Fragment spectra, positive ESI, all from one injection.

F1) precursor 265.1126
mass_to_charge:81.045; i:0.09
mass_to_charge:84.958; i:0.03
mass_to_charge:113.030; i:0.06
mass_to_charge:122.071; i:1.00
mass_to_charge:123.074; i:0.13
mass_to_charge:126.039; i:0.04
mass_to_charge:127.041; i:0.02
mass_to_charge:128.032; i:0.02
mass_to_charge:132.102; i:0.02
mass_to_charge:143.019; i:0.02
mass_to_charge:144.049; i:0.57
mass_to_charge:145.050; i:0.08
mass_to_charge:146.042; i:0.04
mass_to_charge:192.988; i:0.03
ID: Level 3: C12H17N4OS | [M]+ | Thiamine or isomer | Cc1ncc(C[n+]2csc(CCO)c2C)c(=N)[nH]1. Compound class: Organoheterocyclic compounds / Diazines. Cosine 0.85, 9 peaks. tR 0.3 min.
Fragment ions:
- 144.049 C6H10NOS+ (C6H7N3 lost)
- 122.071 C6H8N3+ (C6H9NOS lost)
- 81.045 C4H5N2+ (C8H12N2OS lost)

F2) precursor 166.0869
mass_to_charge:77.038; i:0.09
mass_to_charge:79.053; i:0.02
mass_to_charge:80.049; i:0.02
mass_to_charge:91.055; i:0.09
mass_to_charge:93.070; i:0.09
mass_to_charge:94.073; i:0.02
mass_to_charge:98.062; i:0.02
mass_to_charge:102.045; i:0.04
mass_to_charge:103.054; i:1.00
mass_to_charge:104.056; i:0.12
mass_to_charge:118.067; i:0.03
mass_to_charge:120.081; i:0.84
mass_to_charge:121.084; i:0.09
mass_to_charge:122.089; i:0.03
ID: Level 3: C9H11NO2 | [M+H]+ | Phenylalanine or isomer | NC(Cc1ccccc1)C(=O)O. Belongs to Organic acids and derivatives > Carboxylic acids and derivatives. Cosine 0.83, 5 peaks. tR 0.5 min.
Fragment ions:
- 120.081 C8H10N+ (CH2O2 lost)
- 103.054 C8H7+ (CH5NO2 lost)
- 93.070 C7H9+ (C2H3NO2 lost)
- 91.055 C7H7+ (C2H5NO2 lost)
- 79.053 C6H7+ (C3H5NO2 lost)

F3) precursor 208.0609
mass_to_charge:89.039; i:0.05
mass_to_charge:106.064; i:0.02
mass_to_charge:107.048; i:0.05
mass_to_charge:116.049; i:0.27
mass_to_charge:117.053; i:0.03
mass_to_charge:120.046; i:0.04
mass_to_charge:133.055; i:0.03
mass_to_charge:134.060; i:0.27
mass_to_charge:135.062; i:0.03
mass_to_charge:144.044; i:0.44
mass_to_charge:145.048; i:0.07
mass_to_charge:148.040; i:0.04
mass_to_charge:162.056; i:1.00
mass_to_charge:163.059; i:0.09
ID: Likely formula C10H9NO4 ([M+H]+, ion C10H10NO4+). Class: Indoles and derivatives. Confidence 0.98. tR 1.7 min.
Fragment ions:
- 162.056 C9H8NO2+ (CH2O2 lost)
- 148.040 C8H6NO2+ (C2H4O2 lost)
- 144.044 C9H6NO+ (CH2O2 + H2O lost)
- 134.060 C8H8NO+ (C2H2O3 lost)
- 116.049 C8H6N+ (C2H4O4 lost)
- 107.048 C7H7O+ (C3H3NO3 lost)
- 89.039 C7H5+ (C3H5NO4 lost)
Candidates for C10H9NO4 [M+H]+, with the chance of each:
- 2-(7-hydroxy-2-oxo-1,3-dihydroindol-3-yl)acetic acid, O=C(O)CC1C(=O)Nc2c(O)cccc21 14%
- 2-(6-hydroxy-2-oxo-1,3-dihydroindol-3-yl)acetic acid, O=C(O)CC1C(=O)Nc2cc(O)ccc21 5%
- 2-(5-hydroxy-2-oxo-1,3-dihydroindol-3-yl)acetic acid, O=C(O)CC1C(=O)Nc2ccc(O)cc21 (in silico) 3%
- something else 78%

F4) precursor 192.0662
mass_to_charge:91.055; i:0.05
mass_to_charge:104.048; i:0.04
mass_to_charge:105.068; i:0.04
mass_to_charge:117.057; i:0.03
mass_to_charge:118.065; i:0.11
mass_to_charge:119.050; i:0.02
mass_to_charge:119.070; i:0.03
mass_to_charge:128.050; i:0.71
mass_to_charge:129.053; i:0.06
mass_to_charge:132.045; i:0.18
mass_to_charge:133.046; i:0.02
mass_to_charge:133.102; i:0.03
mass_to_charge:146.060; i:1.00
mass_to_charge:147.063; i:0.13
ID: Putatively (2-oxo-2,3-dihydro-1H-indol-3-yl)acetic acid (C10H9NO3, [M+H]+): O=C(O)CC1C(=O)Nc2ccccc21 Alternative with the same formula: 2-oxo-1,2,3,4-tetrahydroquinoline-4-carboxylic acid (O=C1CC(C(=O)O)c2ccccc2N1). Belongs to Indoles and derivatives. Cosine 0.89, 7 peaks. tR 1.9 min.
Fragment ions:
- 146.060 C9H8NO+ (CH2O2 lost)
- 132.045 C8H6NO+ (C2H4O2 lost)
- 128.050 C9H6N+ (CH2O2 + H2O lost)
- 118.065 C8H8N+ (C2H2O3 lost)
- 91.055 C7H7+ (C3H3NO3 lost)

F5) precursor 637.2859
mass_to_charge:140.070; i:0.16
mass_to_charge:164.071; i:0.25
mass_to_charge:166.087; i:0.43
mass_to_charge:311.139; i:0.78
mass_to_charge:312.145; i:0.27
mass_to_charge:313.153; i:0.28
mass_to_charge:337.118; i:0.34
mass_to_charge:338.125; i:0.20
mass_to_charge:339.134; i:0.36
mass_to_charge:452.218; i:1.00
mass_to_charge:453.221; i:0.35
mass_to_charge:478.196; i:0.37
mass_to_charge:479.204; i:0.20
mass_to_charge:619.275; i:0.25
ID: Likely formula C33H40N4O9 ([M+H]+, ion C33H41N4O9+). Confidence 0.94. tR 2.0 min.
Fragment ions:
- 619.275 C33H39N4O8+ (H2O lost)
- 478.196 C26H28N3O6+ (C7H13NO3 lost)
- 452.218 C25H30N3O5+ (C8H11NO4 lost)
- 339.134 C19H19N2O4+
- 338.125 C16H20NO7+
- 337.118 C19H17N2O4+
- 311.139 C18H19N2O3+
- 166.087 C9H12NO2+
- 164.071 C9H10NO2+
- 140.070 C7H10NO2+
Candidates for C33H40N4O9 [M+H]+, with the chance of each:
- CC1=C(CCC(=O)O)C(=Cc2[nH]c(CC3NC(=O)C(C(O)CO)=C3C)c(C)c2CCC(=O)O)N=C1C=C1NC(=O)C(C)=C1CCO (in silico) 6%
- Cc1c(C=O)[nH]c(Cc2[nH]c3c(c2C)C(=O)C(C(=O)O)C3c2[nH]c(CC3NC(=O)C(CO)C3C)c(C)c2CCC(=O)O)c1CCO (in silico) 4%
- something else 90%

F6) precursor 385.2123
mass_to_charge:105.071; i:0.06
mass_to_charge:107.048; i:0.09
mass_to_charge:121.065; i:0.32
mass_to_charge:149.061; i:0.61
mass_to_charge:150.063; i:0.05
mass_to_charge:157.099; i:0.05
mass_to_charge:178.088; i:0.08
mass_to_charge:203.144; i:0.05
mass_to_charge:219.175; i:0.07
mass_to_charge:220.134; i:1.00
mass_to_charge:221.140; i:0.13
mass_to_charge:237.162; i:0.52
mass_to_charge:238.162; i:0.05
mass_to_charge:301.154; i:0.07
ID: Ion formula C22H29N2O4+; adduct and structure open. Confidence 0.99. tR 2.2 min.
Fragment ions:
- 301.154 C17H21N2O3+ (C5H8O lost)
- 237.162 C18H21+ (C4H8N2O4 lost)
- 220.134 C13H18NO2+ (C9H11NO2 lost)
- 219.175 C15H23O+ (C7H6N2O3 lost)
- 203.144 C14H19O+ (C8H10N2O3 lost)
- 149.061 C9H9O2+
- 121.065 C8H9O+
- 107.048 C7H7O+
- 105.071 C8H9+

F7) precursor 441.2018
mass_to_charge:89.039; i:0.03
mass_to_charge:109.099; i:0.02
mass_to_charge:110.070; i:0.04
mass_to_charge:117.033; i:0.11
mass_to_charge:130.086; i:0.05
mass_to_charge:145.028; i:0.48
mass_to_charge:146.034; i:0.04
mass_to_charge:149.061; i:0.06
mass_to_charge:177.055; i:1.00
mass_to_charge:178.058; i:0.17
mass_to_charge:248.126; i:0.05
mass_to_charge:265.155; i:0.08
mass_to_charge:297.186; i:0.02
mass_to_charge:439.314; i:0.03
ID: C24H28N2O6, [M+H]+: Diferuloyl putrescine or an isomer (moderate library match). COc1cc(C=CC(=O)NCCCCNC(=O)C=Cc2ccc(O)c(OC)c2)ccc1O. (Phenols). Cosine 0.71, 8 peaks. tR 2.2 min.
Fragment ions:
- 265.155 C14H21N2O3+ (C10H8O3 lost)
- 177.055 C10H9O3+
- 145.028 C9H5O2+
- 117.033 C8H5O+

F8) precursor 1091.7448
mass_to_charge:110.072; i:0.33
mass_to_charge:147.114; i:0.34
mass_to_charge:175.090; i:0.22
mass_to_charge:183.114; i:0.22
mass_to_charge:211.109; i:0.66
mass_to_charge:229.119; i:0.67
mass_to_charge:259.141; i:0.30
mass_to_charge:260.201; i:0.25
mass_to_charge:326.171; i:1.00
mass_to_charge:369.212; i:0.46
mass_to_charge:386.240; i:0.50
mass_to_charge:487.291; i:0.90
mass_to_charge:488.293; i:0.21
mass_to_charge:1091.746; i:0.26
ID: Unassigned. tR 2.4 min.

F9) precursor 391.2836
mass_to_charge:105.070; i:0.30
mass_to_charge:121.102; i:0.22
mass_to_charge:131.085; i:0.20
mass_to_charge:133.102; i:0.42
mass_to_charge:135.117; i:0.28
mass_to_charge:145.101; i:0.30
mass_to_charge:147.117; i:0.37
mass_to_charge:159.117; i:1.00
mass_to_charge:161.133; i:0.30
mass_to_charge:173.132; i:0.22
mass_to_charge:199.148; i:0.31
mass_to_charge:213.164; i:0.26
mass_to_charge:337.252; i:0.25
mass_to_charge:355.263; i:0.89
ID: Ion formula C24H39O4+; adduct and structure open. Class: Steroids and steroid derivatives. Confidence 1.00. tR 2.5 min.
Fragment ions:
- 355.263 C24H35O2+ (2 H2O lost)
- 337.252 C24H33O+ (3 H2O lost)
- 213.164 C16H21+ (C8H18O4 lost)
- 199.148 C15H19+ (C9H20O4 lost)
- 173.132 C13H17+
- 161.133 C12H17+
- 159.117 C12H15+
- 147.117 C11H15+
- 145.101 C11H13+
- 135.117 C10H15+
- 133.102 C10H13+
- 131.085 C10H11+
- 121.102 C9H13+
- 105.070 C8H9+

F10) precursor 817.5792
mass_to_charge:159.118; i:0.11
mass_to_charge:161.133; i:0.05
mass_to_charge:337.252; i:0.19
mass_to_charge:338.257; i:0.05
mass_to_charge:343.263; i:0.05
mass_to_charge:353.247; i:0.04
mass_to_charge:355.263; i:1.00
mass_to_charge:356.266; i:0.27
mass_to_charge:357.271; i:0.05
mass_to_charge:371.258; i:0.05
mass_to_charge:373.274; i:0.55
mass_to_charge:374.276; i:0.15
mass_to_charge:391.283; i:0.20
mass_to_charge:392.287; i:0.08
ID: Ion formula probably C48H81O10+. Confidence 0.72. tR 2.5 min.
Fragment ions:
- 391.283 C24H39O4+
- 373.274 C24H37O3+
- 371.258 C24H35O3+
- 355.263 C24H35O2+
- 353.247 C24H33O2+
- 343.263 C23H35O2+
- 337.252 C24H33O+
- 161.133 C12H17+
- 159.118 C12H15+
Candidates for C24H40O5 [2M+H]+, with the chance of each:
- cholic acid, CC(CCC(=O)O)C1CCC2C3C(O)CC4CC(O)CCC4(C)C3CC(O)C12C 30%
- something else 70%

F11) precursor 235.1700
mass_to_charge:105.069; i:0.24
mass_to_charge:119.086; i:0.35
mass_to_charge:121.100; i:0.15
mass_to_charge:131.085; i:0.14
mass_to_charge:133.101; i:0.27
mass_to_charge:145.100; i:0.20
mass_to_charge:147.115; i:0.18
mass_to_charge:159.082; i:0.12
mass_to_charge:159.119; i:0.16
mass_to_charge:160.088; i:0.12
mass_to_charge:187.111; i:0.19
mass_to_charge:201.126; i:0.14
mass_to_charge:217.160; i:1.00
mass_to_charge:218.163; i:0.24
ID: Ion formula C15H23O2+; adduct and structure open. Confidence 1.00. tR 2.6 min.
Fragment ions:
- 217.160 C15H21O+ (H2O lost)
- 201.126 C14H17O+ (CH6O lost)
- 187.111 C13H15O+ (C2H8O lost)
- 160.088 C11H12O+•
- 145.100 C11H13+ (C4H10O2 lost)
- 133.101 C10H13+ (C5H10O2 lost)
- 131.085 C10H11+ (C5H12O2 lost)
- 119.086 C9H11+ (C6H12O2 lost)
- 105.069 C8H9+ (C7H14O2 lost)

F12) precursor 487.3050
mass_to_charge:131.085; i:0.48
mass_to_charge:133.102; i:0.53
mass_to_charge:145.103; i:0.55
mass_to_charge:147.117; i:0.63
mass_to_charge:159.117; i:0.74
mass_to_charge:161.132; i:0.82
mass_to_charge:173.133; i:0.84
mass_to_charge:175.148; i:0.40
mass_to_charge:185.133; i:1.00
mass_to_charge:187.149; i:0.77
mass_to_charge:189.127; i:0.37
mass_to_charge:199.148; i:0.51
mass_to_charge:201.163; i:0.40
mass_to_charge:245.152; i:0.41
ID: Ion formula C29H43O6+; adduct and structure open. Confidence 1.00. tR 2.6 min.
Fragment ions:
- 245.152 C16H21O2+
- 201.163 C15H21+
- 199.148 C15H19+
- 189.127 C13H17O+
- 187.149 C14H19+
- 185.133 C14H17+
- 175.148 C13H19+
- 173.133 C13H17+
- 161.132 C12H17+
- 159.117 C12H15+
- 147.117 C11H15+
- 133.102 C10H13+
- 131.085 C10H11+

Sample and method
Source: Mus musculus
Acquired on: impact
Sample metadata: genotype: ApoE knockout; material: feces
Project: ApoE-Knockout Mice Hypoxia Antibiotics
Accession: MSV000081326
